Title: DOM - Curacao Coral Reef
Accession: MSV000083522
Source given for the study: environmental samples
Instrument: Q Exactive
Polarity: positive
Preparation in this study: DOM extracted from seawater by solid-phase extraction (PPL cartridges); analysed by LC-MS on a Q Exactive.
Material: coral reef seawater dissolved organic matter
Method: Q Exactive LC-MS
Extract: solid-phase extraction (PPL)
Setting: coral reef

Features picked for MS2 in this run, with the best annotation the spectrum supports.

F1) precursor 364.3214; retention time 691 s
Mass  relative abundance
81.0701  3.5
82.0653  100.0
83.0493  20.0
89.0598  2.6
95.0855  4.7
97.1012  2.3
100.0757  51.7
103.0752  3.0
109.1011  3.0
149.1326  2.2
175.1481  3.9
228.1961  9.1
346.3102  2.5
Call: Composition C23H42NO2+; not identified further.
Peaks: 228.1961 C13H26NO2+ loss of C10H16 | 100.0757 C5H10NO+ | 95.0855 C7H11+ | 83.0493 C5H7O+ | 82.0653 C5H8N+

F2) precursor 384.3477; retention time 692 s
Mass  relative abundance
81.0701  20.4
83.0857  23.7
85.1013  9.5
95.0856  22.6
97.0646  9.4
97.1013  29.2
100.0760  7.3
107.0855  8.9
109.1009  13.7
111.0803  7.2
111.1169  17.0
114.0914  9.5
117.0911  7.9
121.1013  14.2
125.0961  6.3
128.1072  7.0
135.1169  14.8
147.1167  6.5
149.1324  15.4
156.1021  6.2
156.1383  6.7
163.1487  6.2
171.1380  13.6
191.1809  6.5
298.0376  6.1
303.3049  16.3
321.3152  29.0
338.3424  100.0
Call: Ion C23H46NO3+, likely [M+H]+ of C23H45NO3; structure open.
Peaks: 338.3424 C22H44NO+ loss of CH2O2 | 321.3152 C22H41O+ loss of CH5NO2 | 303.3049 C22H39+ loss of CH7NO3 | 171.1380 C10H19O2+ | 163.1487 C12H19+ | 156.1383 C9H18NO+ | 156.1021 C8H14NO2+ | 149.1324 C11H17+ | 147.1167 C11H15+ | 135.1169 C10H15+ | 128.1072 C7H14NO+ | 125.0961 C8H13O+ | 121.1013 C9H13+ | 117.0911 C6H13O2+ | 114.0914 C6H12NO+ | 111.1169 C8H15+ | 111.0803 C7H11O+ | 109.1009 C8H13+ | 107.0855 C8H11+ | 100.0760 C5H10NO+ | 97.1013 C7H13+ | 97.0646 C6H9O+ | 95.0856 C7H11+ | 85.1013 C6H13+ | 83.0857 C6H11+ | 81.0701 C6H9+
Ranked candidates for C23H45NO3 [M+H]+: 14% 23-amino-23-oxotricosanoic acid, NC(=O)CCCCCCCCCCCCCCCCCCCCCC(=O)O | 86% other

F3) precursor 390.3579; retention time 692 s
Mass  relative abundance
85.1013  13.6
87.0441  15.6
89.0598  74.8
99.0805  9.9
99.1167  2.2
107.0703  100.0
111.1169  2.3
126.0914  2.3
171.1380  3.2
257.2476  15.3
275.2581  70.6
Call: Best ion formula, uncertain: C22H48NO4+.
Peaks: 275.2581 C16H35O3+ loss of C6H13NO | 257.2476 C16H33O2+ loss of C6H15NO2 | 107.0703 C4H11O3+ | 99.0805 C6H11O+ | 87.0441 C4H7O2+ | 85.1013 C6H13+

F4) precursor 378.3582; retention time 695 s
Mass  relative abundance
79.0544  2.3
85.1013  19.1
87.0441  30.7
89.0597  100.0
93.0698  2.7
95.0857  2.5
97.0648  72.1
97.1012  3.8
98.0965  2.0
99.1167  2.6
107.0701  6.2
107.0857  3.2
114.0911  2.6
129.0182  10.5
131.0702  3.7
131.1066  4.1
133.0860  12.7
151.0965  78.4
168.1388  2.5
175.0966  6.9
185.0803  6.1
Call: Ion C21H48NO4+, likely [M+NH4]+ of C21H44O4; structure open.
Peaks: 151.0965 C6H15O4+ | 131.1066 C7H15O2+ | 107.0701 C4H11O3+ | 97.0648 C6H9O+ | 87.0441 C4H7O2+ | 85.1013 C6H13+
Ranked candidates for C21H44O4 [M+NH4]+: 46% 2-[2-(2-pentadecoxyethoxy)ethoxy]ethanol, CCCCCCCCCCCCCCCOCCOCCOCCO | 54% other

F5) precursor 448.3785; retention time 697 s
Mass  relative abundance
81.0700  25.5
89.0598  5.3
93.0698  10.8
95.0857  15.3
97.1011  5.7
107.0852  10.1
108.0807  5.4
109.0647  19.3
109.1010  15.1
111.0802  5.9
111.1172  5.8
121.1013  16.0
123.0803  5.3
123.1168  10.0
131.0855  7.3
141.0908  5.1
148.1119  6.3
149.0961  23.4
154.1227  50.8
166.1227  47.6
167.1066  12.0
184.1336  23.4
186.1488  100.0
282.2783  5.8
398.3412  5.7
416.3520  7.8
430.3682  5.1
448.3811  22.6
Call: Composition C28H50NO3+; not identified further.
Peaks: 448.3811 C28H50NO3+ precursor | 430.3682 C28H48NO2+ loss of H2O | 416.3520 C27H46NO2+ loss of CH4O | 398.3412 C27H44NO+ loss of CH6O2 | 282.2783 C18H36NO+ loss of C10H14O2 | 186.1488 C10H20NO2+ | 184.1336 C10H18NO2+ | 167.1066 C10H15O2+ | 166.1227 C10H16NO+ | 154.1227 C9H16NO+ | 149.0961 C10H13O+ | 148.1119 C10H14N+ | 141.0908 C8H13O2+ | 131.0855 C10H11+ | 123.1168 C9H15+ | 123.0803 C8H11O+ | 121.1013 C9H13+ | 111.1172 C8H15+ | 111.0802 C7H11O+ | 109.1010 C8H13+ | 109.0647 C7H9O+ | 108.0807 C7H10N+ | 107.0852 C8H11+ | 97.1011 C7H13+ | 95.0857 C7H11+ | 93.0698 C7H9+ | 81.0700 C6H9+

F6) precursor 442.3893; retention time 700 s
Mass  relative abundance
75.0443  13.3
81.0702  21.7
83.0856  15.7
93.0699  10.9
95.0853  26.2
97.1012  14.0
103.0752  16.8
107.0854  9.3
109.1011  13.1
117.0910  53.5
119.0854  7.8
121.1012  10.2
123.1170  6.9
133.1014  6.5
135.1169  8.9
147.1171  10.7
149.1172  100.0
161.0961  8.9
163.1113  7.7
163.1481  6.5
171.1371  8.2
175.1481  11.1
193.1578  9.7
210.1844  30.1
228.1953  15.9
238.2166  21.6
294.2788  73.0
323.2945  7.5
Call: Best ion formula, uncertain: C26H52NO4+.
Peaks: 323.2945 C21H39O2+ loss of C5H13NO2 | 294.2788 C19H36NO+ loss of C7H16O3 | 238.2166 C15H28NO+ | 228.1953 C13H26NO2+ | 210.1844 C13H24NO+ | 193.1578 C13H21O+ | 175.1481 C13H19+ | 171.1371 C10H19O2+ | 163.1481 C12H19+ | 163.1113 C11H15O+ | 161.0961 C11H13O+ | 149.1172 C7H17O3+ | 147.1171 C11H15+ | 135.1169 C10H15+ | 133.1014 C10H13+ | 123.1170 C9H15+ | 121.1012 C9H13+ | 119.0854 C9H11+ | 117.0910 C6H13O2+ | 109.1011 C8H13+ | 107.0854 C8H11+ | 103.0752 C5H11O2+ | 97.1012 C7H13+ | 95.0853 C7H11+ | 93.0699 C7H9+ | 83.0856 C6H11+ | 81.0702 C6H9+ | 75.0443 C3H7O2+

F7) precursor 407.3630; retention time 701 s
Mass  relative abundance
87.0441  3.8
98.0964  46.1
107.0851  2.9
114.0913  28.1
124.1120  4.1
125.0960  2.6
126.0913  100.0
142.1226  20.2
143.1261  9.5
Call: Composition C25H47N2O2+; not identified further.
Peaks: 142.1226 C8H16NO+ | 126.0913 C7H12NO+ | 124.1120 C8H14N+ | 114.0913 C6H12NO+ | 98.0964 C6H12N+

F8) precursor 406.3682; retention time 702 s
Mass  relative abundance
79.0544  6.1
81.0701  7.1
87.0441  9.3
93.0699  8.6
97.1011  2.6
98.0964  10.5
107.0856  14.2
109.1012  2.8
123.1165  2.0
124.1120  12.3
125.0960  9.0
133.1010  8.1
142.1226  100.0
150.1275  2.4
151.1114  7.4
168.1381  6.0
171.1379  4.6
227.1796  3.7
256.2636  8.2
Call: Composition C26H48NO2+; not identified further.
Peaks: 256.2636 C16H34NO+ loss of C10H14O | 171.1379 C10H19O2+ | 168.1381 C10H18NO+ | 151.1114 C10H15O+ | 142.1226 C8H16NO+ | 133.1010 C10H13+ | 125.0960 C8H13O+ | 124.1120 C8H14N+ | 107.0856 C8H11+ | 98.0964 C6H12N+ | 93.0699 C7H9+ | 87.0441 C4H7O2+ | 81.0701 C6H9+ | 79.0544 C6H7+

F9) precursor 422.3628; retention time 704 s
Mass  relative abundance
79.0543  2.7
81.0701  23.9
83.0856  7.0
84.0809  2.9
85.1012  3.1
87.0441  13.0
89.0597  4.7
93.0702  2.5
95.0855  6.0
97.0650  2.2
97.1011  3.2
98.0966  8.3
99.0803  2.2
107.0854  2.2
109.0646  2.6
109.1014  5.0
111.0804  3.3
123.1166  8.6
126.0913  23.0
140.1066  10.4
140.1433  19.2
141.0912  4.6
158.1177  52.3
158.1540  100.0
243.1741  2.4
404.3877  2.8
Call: Ion C26H48NO3+, likely [M+H]+ of C26H47NO3; structure open.
Peaks: 158.1540 C9H20NO+ | 158.1177 C8H16NO2+ | 141.0912 C8H13O2+ | 140.1433 C9H18N+ | 140.1066 C8H14NO+ | 126.0913 C7H12NO+ | 123.1166 C9H15+ | 109.1014 C8H13+ | 98.0966 C6H12N+ | 95.0855 C7H11+ | 87.0441 C4H7O2+ | 83.0856 C6H11+ | 81.0701 C6H9+

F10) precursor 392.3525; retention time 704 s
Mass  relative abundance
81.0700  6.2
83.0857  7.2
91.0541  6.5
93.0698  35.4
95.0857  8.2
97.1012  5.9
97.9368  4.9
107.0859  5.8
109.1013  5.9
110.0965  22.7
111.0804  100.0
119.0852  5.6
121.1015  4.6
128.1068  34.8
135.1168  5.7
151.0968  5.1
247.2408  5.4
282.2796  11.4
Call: Composition C25H46NO2+; not identified further.
Peaks: 282.2796 C18H36NO+ loss of C7H10O | 135.1168 C10H15+ | 128.1068 C7H14NO+ | 121.1015 C9H13+ | 119.0852 C9H11+ | 111.0804 C7H11O+ | 110.0965 C7H12N+ | 109.1013 C8H13+ | 107.0859 C8H11+ | 97.1012 C7H13+ | 95.0857 C7H11+ | 93.0698 C7H9+ | 91.0541 C7H7+ | 83.0857 C6H11+ | 81.0700 C6H9+

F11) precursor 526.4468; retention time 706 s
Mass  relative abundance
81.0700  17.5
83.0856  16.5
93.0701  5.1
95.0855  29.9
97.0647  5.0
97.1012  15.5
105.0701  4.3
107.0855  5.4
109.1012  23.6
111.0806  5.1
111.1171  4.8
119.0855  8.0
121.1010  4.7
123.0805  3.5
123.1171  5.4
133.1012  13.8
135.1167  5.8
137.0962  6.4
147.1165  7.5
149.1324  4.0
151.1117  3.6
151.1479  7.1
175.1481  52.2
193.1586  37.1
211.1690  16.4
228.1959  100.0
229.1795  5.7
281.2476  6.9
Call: The ion is best explained as C31H60NO5+.
Peaks: 281.2476 C18H33O2+ | 229.1795 C13H25O3+ | 228.1959 C13H26NO2+ | 211.1690 C13H23O2+ | 193.1586 C13H21O+ | 175.1481 C13H19+ | 151.1479 C11H19+ | 149.1324 C11H17+ | 147.1165 C11H15+ | 137.0962 C9H13O+ | 135.1167 C10H15+ | 133.1012 C10H13+ | 123.1171 C9H15+ | 121.1010 C9H13+ | 119.0855 C9H11+ | 111.1171 C8H15+ | 111.0806 C7H11O+ | 109.1012 C8H13+ | 107.0855 C8H11+ | 105.0701 C8H9+ | 97.1012 C7H13+ | 97.0647 C6H9O+ | 95.0855 C7H11+ | 93.0701 C7H9+ | 83.0856 C6H11+ | 81.0700 C6H9+

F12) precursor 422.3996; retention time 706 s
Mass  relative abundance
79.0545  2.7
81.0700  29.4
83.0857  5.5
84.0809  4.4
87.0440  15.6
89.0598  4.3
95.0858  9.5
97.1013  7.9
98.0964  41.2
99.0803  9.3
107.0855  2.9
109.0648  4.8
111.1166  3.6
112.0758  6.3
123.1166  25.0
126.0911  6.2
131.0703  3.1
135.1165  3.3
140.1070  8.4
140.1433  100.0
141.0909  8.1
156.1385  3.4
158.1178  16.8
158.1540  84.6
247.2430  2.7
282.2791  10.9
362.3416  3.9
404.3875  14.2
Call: Composition C27H52NO2+; not identified further.
Peaks: 404.3875 C27H50NO+ loss of H2O | 282.2791 C18H36NO+ loss of C9H16O | 158.1540 C9H20NO+ | 158.1178 C8H16NO2+ | 141.0909 C8H13O2+ | 140.1433 C9H18N+ | 140.1070 C8H14NO+ | 126.0911 C7H12NO+ | 123.1166 C9H15+ | 112.0758 C6H10NO+ | 109.0648 C7H9O+ | 99.0803 C6H11O+ | 98.0964 C6H12N+ | 97.1013 C7H13+ | 95.0858 C7H11+ | 87.0440 C4H7O2+ | 84.0809 C5H10N+ | 83.0857 C6H11+ | 81.0700 C6H9+

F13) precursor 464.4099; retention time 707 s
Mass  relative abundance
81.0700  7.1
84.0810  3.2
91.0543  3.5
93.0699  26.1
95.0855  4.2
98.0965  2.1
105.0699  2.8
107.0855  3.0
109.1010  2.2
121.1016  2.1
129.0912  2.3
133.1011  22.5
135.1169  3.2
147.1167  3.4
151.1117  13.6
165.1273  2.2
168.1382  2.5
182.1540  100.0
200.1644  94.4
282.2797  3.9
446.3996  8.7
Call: Composition C29H54NO3+; not identified further.
Peaks: 446.3996 C29H52NO2+ loss of H2O | 200.1644 C11H22NO2+ | 182.1540 C11H20NO+ | 151.1117 C10H15O+ | 133.1011 C10H13+ | 95.0855 C7H11+ | 93.0699 C7H9+ | 81.0700 C6H9+

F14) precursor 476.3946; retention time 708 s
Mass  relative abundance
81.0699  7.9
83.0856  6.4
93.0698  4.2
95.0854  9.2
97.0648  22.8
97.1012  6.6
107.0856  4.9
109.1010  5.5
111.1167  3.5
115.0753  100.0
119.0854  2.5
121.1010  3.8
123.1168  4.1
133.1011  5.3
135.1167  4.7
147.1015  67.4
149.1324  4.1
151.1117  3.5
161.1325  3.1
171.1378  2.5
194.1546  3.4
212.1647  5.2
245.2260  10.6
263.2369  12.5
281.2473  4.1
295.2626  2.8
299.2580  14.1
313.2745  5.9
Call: Ion C26H54NO6+, likely [M+NH4]+ of C26H50O6; structure open.
Peaks: 313.2745 C19H37O3+ loss of C7H17NO3 | 299.2580 C18H35O3+ loss of C8H19NO3 | 245.2260 C18H29+ | 212.1647 C12H22NO2+ | 149.1324 C11H17+ | 147.1015 C7H15O3+ | 135.1167 C10H15+ | 133.1011 C10H13+ | 123.1168 C9H15+ | 115.0753 C6H11O2+ | 109.1010 C8H13+ | 107.0856 C8H11+ | 97.1012 C7H13+ | 97.0648 C6H9O+ | 95.0854 C7H11+ | 93.0698 C7H9+ | 83.0856 C6H11+ | 81.0699 C6H9+

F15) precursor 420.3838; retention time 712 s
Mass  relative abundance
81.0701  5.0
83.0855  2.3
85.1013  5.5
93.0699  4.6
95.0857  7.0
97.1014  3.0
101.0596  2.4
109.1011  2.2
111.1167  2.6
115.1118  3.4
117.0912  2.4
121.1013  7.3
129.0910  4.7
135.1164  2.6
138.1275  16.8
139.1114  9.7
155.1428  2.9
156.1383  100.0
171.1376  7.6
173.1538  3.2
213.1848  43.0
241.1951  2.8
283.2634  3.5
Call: Best ion formula, uncertain: C27H50NO2+.
Peaks: 213.1848 C13H25O2+ | 171.1376 C10H19O2+ | 156.1383 C9H18NO+ | 139.1114 C9H15O+ | 138.1275 C9H16N+ | 129.0910 C7H13O2+ | 121.1013 C9H13+ | 95.0857 C7H11+ | 93.0699 C7H9+ | 85.1013 C6H13+ | 81.0701 C6H9+

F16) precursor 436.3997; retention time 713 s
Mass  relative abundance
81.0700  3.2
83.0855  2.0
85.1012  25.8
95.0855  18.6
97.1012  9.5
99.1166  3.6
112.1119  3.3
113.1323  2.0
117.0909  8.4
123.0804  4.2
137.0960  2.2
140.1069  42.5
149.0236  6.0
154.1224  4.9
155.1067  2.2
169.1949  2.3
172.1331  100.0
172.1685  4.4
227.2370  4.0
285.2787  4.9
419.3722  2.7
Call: Composition C24H54NO5+; not identified further. Class: Organooxygen compounds.
Peaks: 172.1331 C9H18NO2+ | 154.1224 C9H16NO+ | 123.0804 C8H11O+ | 117.0909 C6H13O2+ | 97.1012 C7H13+ | 95.0855 C7H11+ | 85.1012 C6H13+

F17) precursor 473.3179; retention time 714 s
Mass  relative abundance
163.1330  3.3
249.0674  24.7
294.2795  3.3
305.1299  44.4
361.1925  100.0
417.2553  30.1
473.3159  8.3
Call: Ion C29H46O3P+, likely [M+H]+ of C29H45O3P; structure open.
Peaks: 473.3159 C29H46O3P+ precursor | 417.2553 C25H38O3P+ loss of C4H8 | 361.1925 C21H30O3P+ loss of C8H16 | 305.1299 C17H22O3P+ loss of C12H24 | 249.0674 C13H14O3P+
Ranked candidates for C29H45O3P [M+H]+: 25% CC(C)(C)c1ccc(OP(C)(=O)Oc2ccc(C(C)(C)C)cc2C(C)(C)C)c(C(C)(C)C)c1 | 14% bis(2,4-ditert-butylphenyl) methyl phosphite, COP(Oc1ccc(C(C)(C)C)cc1C(C)(C)C)Oc1ccc(C(C)(C)C)cc1C(C)(C)C | 11% Cc1cc(C(C)(C)C)c(OP(O)Oc2ccc(C(C)(C)C)cc2C(C)(C)C)c(C(C)(C)C)c1 | 50% other

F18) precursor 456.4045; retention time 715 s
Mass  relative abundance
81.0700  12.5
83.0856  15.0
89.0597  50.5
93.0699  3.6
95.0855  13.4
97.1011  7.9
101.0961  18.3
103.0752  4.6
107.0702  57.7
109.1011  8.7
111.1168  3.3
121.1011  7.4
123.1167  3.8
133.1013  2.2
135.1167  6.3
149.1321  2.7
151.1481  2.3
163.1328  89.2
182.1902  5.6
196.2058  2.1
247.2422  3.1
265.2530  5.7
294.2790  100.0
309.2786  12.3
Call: Best ion formula, uncertain: C27H54NO4+.
Peaks: 309.2786 C20H37O2+ loss of C7H17NO2 | 294.2790 C19H36NO+ loss of C8H18O3 | 265.2530 C18H33O+ loss of C9H21NO3 | 182.1902 C12H24N+ | 163.1328 C8H19O3+ | 135.1167 C10H15+ | 121.1011 C9H13+ | 109.1011 C8H13+ | 107.0702 C4H11O3+ | 103.0752 C5H11O2+ | 101.0961 C6H13O+ | 97.1011 C7H13+ | 95.0855 C7H11+ | 83.0856 C6H11+ | 81.0700 C6H9+

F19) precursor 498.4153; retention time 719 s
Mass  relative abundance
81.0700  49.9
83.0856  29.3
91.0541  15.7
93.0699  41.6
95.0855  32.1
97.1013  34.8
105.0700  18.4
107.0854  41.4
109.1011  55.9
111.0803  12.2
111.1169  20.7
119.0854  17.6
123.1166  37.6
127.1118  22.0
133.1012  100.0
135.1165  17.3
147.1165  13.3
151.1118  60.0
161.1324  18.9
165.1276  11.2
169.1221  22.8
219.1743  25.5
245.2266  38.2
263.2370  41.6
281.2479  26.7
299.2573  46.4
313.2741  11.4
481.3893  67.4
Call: Ion C29H56NO5+, likely [M+NH4]+ of C29H52O5; structure open.
Peaks: 481.3893 C29H53O5+ loss of NH3 | 313.2741 C19H37O3+ loss of C10H19NO2 | 299.2573 C18H35O3+ loss of C11H21NO2 | 281.2479 C18H33O2+ | 263.2370 C18H31O+ | 245.2266 C18H29+ | 219.1743 C15H23O+ | 169.1221 C10H17O2+ | 165.1276 C11H17O+ | 161.1324 C12H17+ | 151.1118 C10H15O+ | 147.1165 C11H15+ | 135.1165 C10H15+ | 133.1012 C10H13+ | 127.1118 C8H15O+ | 123.1166 C9H15+ | 119.0854 C9H11+ | 111.1169 C8H15+ | 111.0803 C7H11O+ | 109.1011 C8H13+ | 107.0854 C8H11+ | 105.0700 C8H9+ | 97.1013 C7H13+ | 95.0855 C7H11+ | 93.0699 C7H9+ | 91.0541 C7H7+ | 83.0856 C6H11+ | 81.0700 C6H9+

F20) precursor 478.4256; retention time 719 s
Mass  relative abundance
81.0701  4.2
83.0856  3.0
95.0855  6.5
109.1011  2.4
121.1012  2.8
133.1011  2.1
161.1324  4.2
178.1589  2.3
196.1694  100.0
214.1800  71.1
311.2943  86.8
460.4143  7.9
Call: Composition C30H56NO3+; not identified further.
Peaks: 460.4143 C30H54NO2+ loss of H2O | 311.2943 C20H39O2+ loss of C10H17NO | 214.1800 C12H24NO2+ | 196.1694 C12H22NO+ | 161.1324 C12H17+ | 95.0855 C7H11+ | 81.0701 C6H9+
